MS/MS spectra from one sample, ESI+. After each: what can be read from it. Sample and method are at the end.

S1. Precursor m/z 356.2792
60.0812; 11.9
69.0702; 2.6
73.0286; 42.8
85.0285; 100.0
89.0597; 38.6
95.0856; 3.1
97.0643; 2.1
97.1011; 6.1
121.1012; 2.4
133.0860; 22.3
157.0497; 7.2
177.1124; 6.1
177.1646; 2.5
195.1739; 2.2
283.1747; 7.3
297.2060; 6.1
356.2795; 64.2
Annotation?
CAR 13:1, C20H37NO4, [M+H]+; acylcarnitine by its class-specific fragments. RT = 3.7 min

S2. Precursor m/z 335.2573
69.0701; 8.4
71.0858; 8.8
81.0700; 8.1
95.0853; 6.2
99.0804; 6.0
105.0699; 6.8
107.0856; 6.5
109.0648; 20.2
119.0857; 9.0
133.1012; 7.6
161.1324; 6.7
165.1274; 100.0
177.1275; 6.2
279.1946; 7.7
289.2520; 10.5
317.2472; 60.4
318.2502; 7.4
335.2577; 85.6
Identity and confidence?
Ion formula C21H35O3+; adduct and structure open. Estimated probability 0.99. RT = 4.6 min

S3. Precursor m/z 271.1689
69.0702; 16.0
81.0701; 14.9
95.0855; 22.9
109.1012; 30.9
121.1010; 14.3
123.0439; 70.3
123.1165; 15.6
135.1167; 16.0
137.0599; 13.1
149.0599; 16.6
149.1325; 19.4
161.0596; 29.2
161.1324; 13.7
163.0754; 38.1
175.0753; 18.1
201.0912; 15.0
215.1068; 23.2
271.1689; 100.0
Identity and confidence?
Ion formula C18H23O2+; adduct and structure open. Estimated probability 1.00. RT = 4.1 min.
Structure candidates, most likely first: 17% 4-hydroxy-17beta-estradiol, CC12CCC3c4ccc(O)c(O)c4CCC3C1CCC2O as [M+H-H2O]+; 4% 2-hydroxy-17beta-estradiol, CC12CCC3c4cc(O)c(O)cc4CCC3C1CCC2O as [M+H-H2O]+; 4% CC1(C)CCC2=C1CCC1c3ccc(O)cc3OCC21 as [M+H]+; 3% C=Cc1cc(O)c2c(c1)OC(C)(C)C1CCC(C)=CC21 as [M+H]+; 72% something else

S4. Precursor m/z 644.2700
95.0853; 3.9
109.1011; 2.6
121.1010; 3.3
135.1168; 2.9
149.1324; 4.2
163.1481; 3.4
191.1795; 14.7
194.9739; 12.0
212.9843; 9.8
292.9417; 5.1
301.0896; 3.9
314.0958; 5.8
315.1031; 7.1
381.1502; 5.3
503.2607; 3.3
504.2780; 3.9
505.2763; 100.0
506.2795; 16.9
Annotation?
Not annotated. RT = 4.5 min

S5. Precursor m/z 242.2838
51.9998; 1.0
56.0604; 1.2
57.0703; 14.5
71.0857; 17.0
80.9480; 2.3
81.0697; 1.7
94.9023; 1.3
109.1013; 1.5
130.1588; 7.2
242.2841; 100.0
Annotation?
Ion formula C16H36N+; adduct and structure open. Estimated probability 1.00. RT = 3.7 min

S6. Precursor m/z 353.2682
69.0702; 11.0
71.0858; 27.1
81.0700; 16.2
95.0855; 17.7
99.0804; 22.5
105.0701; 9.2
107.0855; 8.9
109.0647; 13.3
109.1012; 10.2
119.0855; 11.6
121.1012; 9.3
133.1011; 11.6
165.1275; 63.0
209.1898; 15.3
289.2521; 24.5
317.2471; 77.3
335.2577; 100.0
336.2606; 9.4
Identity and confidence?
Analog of FA 18:2;O; mass difference +56.0262, +C3H4O. Ion C21H37O4+, neutral C21H36O4. Treat the relationship as a lead only. RT = 4.7 min

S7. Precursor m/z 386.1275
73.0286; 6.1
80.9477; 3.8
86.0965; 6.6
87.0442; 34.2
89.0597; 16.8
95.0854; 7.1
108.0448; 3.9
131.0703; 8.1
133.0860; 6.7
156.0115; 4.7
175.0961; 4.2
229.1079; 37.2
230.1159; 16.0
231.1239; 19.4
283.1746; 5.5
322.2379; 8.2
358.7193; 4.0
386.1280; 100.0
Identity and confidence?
C18H20N5O3S+; most likely C18H19N5O3S as [M+H]+. No structure assigned. Class: Benzene and substituted derivatives. Estimated probability 0.92. RT = 3.6 min

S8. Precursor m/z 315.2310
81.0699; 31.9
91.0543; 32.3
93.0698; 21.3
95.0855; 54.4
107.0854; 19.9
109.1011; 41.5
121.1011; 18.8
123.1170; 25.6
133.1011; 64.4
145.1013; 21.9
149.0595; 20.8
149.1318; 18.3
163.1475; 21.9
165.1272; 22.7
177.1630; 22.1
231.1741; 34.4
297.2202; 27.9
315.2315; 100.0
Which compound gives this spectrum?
Ion formula C21H31O2+; adduct and structure open. Estimated probability 0.99. RT = 4.5 min

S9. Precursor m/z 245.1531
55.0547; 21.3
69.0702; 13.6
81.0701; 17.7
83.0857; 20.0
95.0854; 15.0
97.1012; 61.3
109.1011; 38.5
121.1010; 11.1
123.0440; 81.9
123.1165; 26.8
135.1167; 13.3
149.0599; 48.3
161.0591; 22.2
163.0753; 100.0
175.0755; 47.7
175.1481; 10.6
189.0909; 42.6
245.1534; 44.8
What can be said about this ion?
Ion formula C16H21O2+; adduct and structure open. Estimated probability 0.99. RT = 4.6 min

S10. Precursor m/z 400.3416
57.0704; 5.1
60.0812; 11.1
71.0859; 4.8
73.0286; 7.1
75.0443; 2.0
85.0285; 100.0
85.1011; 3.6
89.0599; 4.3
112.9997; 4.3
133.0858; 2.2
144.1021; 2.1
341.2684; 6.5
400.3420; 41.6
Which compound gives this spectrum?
Ion formula C23H46NO4+; adduct and structure open. Class: Fatty Acyls. Estimated probability 1.00. RT = 4.6 min

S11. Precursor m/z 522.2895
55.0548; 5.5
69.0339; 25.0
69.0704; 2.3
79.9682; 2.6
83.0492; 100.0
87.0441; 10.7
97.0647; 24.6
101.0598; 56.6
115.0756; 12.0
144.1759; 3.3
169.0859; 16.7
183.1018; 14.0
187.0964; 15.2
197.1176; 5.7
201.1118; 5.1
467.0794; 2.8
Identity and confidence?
C24H44NO11+; most likely C24H40O11 as [M+NH4]+. No structure assigned. Estimated probability 0.95. RT = 3.8 min

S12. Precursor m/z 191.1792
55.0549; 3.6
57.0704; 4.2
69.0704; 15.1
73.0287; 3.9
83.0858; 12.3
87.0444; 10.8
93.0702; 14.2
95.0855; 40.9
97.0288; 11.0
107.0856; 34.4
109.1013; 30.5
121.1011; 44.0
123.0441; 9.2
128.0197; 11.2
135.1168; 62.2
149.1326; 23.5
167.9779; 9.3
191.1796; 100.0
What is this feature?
Ion formula C14H23+; adduct and structure open. Estimated probability 1.00. RT = 3.9 min

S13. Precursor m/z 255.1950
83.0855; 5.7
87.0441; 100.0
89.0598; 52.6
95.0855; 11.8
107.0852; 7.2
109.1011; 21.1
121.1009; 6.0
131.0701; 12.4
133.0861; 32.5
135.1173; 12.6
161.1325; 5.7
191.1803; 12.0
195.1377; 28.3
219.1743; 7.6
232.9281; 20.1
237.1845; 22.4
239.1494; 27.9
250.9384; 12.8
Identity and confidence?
Ion formula C15H27O3+; adduct and structure open. Estimated probability 1.00. RT = 3.7 min

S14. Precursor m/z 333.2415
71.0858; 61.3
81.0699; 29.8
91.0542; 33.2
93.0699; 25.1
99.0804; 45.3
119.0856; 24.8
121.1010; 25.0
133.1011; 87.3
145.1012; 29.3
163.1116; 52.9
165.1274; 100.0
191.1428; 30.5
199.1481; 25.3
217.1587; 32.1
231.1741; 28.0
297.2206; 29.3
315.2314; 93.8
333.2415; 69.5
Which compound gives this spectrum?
Ion formula C21H33O3+; adduct and structure open. Estimated probability 1.00. RT = 4.5 min

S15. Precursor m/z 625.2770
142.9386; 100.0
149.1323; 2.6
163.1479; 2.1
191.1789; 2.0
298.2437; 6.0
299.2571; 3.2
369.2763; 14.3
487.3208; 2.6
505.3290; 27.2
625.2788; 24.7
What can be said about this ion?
Unknown. RT = 3.8 min

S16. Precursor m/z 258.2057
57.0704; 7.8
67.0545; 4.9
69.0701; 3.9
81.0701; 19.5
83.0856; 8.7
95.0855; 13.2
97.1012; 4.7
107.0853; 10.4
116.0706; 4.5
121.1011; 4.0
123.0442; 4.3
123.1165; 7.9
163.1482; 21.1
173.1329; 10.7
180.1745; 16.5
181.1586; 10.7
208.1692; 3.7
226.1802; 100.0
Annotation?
Ion formula C14H28NO3+; adduct and structure open. Estimated probability 1.00. RT = 3.6 min

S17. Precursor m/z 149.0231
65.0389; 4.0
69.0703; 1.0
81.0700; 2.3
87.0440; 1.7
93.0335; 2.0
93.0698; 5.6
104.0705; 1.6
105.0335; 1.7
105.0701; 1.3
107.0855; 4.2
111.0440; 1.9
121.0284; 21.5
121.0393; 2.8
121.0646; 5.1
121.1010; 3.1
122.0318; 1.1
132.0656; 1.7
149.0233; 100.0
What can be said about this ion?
Ion formula C8H5O3+; adduct and structure open. Estimated probability 1.00. RT = 4.6 min

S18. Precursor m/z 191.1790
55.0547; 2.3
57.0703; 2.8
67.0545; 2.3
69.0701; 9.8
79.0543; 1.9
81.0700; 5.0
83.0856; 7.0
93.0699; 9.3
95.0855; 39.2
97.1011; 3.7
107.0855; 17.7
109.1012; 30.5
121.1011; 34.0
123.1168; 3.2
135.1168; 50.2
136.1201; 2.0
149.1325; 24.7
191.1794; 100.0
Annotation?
Ion formula C14H23+; adduct and structure open. Estimated probability 1.00. RT = 4.2 min

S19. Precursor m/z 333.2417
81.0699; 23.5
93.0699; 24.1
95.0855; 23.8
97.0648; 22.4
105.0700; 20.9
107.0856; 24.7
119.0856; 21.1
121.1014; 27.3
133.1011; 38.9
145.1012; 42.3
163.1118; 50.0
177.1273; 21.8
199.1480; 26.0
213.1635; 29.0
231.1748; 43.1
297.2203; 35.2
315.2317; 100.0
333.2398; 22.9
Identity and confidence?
Ion formula C21H33O3+; adduct and structure open. Estimated probability 1.00. RT = 3.8 min

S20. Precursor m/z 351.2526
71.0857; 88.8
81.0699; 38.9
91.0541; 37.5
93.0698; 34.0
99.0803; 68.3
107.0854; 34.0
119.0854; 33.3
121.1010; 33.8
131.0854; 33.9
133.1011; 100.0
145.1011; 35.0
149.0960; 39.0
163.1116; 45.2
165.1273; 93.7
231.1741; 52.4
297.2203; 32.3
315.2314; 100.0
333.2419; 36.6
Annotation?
Ion formula C21H35O4+; adduct and structure open. Estimated probability 1.00. RT = 4.5 min

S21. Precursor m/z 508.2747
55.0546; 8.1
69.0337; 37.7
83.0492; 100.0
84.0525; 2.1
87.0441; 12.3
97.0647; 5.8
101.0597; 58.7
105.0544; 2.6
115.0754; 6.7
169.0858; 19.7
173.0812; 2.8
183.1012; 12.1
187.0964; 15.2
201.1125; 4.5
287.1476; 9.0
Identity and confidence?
C23H42NO11+; most likely C23H38O11 as [M+NH4]+. No structure assigned. Class: Carboxylic acids and derivatives. Estimated probability 0.97. RT = 3.6 min

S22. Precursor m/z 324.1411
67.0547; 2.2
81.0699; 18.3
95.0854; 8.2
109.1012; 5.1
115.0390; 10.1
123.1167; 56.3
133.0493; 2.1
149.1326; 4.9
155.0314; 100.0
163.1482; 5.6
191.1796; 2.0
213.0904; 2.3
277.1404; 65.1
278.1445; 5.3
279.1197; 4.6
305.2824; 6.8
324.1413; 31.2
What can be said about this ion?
C14H23NNaO6+; most likely C14H23NO6 as [M+Na]+. No structure assigned. Estimated probability 0.95. RT = 3.9 min

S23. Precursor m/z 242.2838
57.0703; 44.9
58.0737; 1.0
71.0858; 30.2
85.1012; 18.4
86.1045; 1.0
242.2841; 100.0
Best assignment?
Ion formula C16H36N+; adduct and structure open. Class: Organonitrogen compounds. Estimated probability 1.00. RT = 4.6 min

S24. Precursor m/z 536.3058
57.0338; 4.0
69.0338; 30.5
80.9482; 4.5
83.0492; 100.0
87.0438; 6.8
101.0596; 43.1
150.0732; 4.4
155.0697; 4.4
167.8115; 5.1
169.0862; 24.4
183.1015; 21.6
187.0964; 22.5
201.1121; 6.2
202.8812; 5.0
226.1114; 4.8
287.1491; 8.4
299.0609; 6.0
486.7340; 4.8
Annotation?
C25H46NO11+; most likely C25H42O11 as [M+NH4]+. No structure assigned. Estimated probability 0.93. RT = 3.6 min

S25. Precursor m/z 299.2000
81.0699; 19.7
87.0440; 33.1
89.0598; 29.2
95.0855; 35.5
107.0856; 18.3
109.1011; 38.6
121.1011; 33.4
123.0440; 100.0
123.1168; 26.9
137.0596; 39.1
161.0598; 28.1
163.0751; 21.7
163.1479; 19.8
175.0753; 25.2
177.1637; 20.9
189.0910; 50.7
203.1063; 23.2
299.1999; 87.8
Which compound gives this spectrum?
Ion formula C20H27O2+; adduct and structure open. Estimated probability 1.00. RT = 4.0 min

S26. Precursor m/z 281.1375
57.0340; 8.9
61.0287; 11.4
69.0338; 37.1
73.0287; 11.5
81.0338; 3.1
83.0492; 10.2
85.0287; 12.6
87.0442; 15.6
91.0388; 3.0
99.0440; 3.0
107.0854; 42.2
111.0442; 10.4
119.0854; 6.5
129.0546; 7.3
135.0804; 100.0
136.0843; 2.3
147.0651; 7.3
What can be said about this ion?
Ion formula C15H21O5+; adduct and structure open. Estimated probability 1.00. RT = 3.9 min.
Structure candidates for C15H22O6 [M+H-H2O]+, most likely first: 27% Cc1ccc(C2OC(CO)C(O)C(C(O)CO)O2)cc1C; 9% Cc1ccc(C2OCC(O)C(C(O)C(O)CO)O2)cc1C; 7% Cc1ccc(C2OCC(O)C(C(O)C(O)CO)O2)c(C)c1; 57% something else

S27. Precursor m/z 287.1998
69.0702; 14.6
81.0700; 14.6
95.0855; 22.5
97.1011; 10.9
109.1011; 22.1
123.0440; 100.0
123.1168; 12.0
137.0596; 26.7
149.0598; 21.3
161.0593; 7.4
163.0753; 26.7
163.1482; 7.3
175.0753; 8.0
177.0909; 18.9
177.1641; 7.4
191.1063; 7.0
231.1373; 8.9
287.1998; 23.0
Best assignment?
Ion formula C19H27O2+; adduct and structure open. Estimated probability 0.99. RT = 4.5 min

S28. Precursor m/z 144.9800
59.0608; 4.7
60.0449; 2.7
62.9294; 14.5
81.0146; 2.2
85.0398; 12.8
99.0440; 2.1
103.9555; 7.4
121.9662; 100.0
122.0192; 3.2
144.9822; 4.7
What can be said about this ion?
Unknown. RT = 4.6 min

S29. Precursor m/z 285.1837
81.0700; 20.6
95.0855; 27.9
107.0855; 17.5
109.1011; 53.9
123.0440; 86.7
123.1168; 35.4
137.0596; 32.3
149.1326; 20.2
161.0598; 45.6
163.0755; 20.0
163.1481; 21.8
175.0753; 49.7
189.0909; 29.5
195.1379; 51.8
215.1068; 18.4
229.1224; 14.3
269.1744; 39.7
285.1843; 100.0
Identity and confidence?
Ion formula C19H25O2+; adduct and structure open. Estimated probability 0.99. RT = 4.0 min

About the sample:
Source given for the study: environmental samples
MS platform: Q Exactive
Study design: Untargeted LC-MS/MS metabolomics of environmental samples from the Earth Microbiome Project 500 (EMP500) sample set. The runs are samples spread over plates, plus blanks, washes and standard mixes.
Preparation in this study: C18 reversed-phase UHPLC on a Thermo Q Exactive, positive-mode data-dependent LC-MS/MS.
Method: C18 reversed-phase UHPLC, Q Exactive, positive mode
Project: EMP 500 Metabolomics
Accession: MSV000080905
